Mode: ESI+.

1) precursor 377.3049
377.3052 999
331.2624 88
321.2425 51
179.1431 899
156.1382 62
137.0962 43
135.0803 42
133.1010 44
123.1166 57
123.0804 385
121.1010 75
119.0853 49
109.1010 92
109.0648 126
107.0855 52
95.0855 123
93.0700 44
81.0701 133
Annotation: Ion C24H41O3+, likely [M+H]+ of C24H40O3; structure open. Class: Fatty Acyls. Estimated probability 0.87. RT = 14.1 min.
Chance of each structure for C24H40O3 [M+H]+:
CCCCCc1oc(C=CCCCCCCCCC(=O)OCC)c(C)c1C (in silico) (16%)
none of these (84%)

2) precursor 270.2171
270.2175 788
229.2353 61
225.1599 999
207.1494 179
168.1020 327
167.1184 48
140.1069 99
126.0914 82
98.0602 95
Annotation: Ion C14H28N3O2+, likely [M+H]+ of C14H27N3O2; structure open. Estimated probability 0.90. RT = 14.2 min

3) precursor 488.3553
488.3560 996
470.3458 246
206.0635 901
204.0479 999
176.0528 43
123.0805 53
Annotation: The ion is best explained as C30H50NO2S+. RT = 14.2 min

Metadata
Source: Solanum lycopersicum
Acquired on: Q Exactive
Method: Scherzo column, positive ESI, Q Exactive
Extract: methanol-water (1:1)
Material: Seedling
Time: 2 days post planting
Dataset: Tomato Endophyte Positive Mode
Repository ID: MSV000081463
